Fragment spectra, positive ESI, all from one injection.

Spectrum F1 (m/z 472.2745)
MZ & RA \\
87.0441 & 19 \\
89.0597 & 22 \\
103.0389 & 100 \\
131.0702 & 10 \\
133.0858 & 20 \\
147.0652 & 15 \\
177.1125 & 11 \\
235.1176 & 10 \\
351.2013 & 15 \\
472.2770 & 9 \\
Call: Likely formula C20H38O11 ([M+NH4]+, ion C20H42NO11+). Likely class: Carboxylic acids and derivatives. Retention 2.9 min.
Peak formulas, by exact mass: 87.0441 = C4H7O2+; 89.0597 = C4H9O2+; 103.0389 = C4H7O3+; 131.0702 = C6H11O3+; 133.0858 = C6H13O3+; 147.0652 = C6H11O4+; 177.1125 = C8H17O4+; 235.1176 = C10H19O6+; 351.2013 = C16H31O8+ (C4H11NO3 lost); 472.2770 = precursor

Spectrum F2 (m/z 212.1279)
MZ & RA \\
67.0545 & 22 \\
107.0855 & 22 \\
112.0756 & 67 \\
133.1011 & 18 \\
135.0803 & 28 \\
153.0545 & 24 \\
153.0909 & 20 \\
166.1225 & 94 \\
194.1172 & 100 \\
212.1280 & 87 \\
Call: Composition C11H18NO3+; not identified further. Retention 2.9 min.
Peak formulas, by exact mass: 67.0545 = C5H7+ (C6H11NO3 lost); 107.0855 = C8H11+ (C3H7NO3 lost); 112.0756 = C6H10NO+ (C5H8O2 lost); 133.1011 = C10H13+ (CH5NO3 lost); 135.0803 = C9H11O+ (C2H7NO2 lost); 153.0545 = C8H9O3+ (C3H9N lost); 153.0909 = C9H13O2+ (C2H5NO lost); 166.1225 = C10H16NO+ (CH2O2 lost); 194.1172 = C11H16NO2+ (H2O lost); 212.1280 = precursor

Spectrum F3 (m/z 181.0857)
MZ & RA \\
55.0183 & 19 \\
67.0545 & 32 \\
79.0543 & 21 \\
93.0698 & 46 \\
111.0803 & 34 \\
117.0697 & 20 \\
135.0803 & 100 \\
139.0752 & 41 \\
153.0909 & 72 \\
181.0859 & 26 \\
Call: Level 3: related to the [M+H-H2O]+ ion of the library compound, CC1(C)C2CCC1(C(=O)O)C(=O)C2, with +O (+15.9949 Da). That gives C10H13O3+. The link is tentative. Retention 2.9 min.
Peak formulas, by exact mass: 55.0183 = C3H3O+ (C7H10O2 lost); 67.0545 = C5H7+ (C5H6O3 lost); 79.0543 = C6H7+ (C4H6O3 lost); 93.0698 = C7H9+ (C3H4O3 lost); 111.0803 = C7H11O+ (C3H2O2 lost); 117.0697 = C9H9+ (CH2O2 + H2O lost); 135.0803 = C9H11O+ (CH2O2 lost); 139.0752 = C8H11O2+ (C2H2O lost); 153.0909 = C9H13O2+ (CO lost); 181.0859 = precursor

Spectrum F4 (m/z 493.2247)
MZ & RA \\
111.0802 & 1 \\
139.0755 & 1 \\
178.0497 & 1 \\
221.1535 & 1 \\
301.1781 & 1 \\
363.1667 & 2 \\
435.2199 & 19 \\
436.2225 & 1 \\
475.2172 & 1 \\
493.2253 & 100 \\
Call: Likely formula C20H38O12 ([M+Na]+, ion C20H38NaO12+). Likely class: Carboxylic acids and derivatives. Retention 3.0 min.
Ranked candidates for C20H38O12 [M+Na]+: CC(=O)OCCOCCOCCOCCOCCOCCOCCOCCOCC(=O)O, p=0.28; COC(=O)CCOCCOCCOCCOCCOCCOCCOCCOCC(=O)O, p=0.20; something else, p=0.52
Peak formulas, by exact mass: 111.0802 = C7H11O+; 139.0755 = C8H11O2+; 221.1535 = C14H21O2+; 435.2199 = C18H36NaO10+ (C2H2O2 lost); 493.2253 = precursor

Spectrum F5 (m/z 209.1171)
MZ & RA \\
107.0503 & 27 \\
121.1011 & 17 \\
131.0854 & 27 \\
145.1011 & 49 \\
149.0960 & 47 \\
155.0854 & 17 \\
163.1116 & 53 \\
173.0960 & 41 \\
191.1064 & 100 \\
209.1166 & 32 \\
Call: Level 3: related to the [M+H]+ ion of 12-hydroxyjasmonic acid, O=C(O)CC1CCC(=O)C1CC=CCCO, with -H2O (-18.0106 Da). That gives C12H17O3+. The link is tentative. Retention 3.0 min.
Peak formulas, by exact mass: 121.1011 = C9H13+ (C3H4O3 lost); 131.0854 = C10H11+ (C2H6O3 lost); 145.1011 = C11H13+ (CH2O2 + H2O lost); 149.0960 = C10H13O+ (C2H4O2 lost); 155.0854 = C12H11+ (3 H2O lost); 163.1116 = C11H15O+ (CH2O2 lost); 173.0960 = C12H13O+ (2 H2O lost); 191.1064 = C12H15O2+ (H2O lost); 209.1166 = precursor

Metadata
Sample origin: Homo sapiens
MS platform: Q Exactive
Preparation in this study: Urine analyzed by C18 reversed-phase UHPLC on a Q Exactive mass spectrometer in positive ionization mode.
Clinical group: healthy
Material: urine
Method: C18 RP-UHPLC positive mode, Q Exactive
Data set: SEED Grants - - Urine
MassIVE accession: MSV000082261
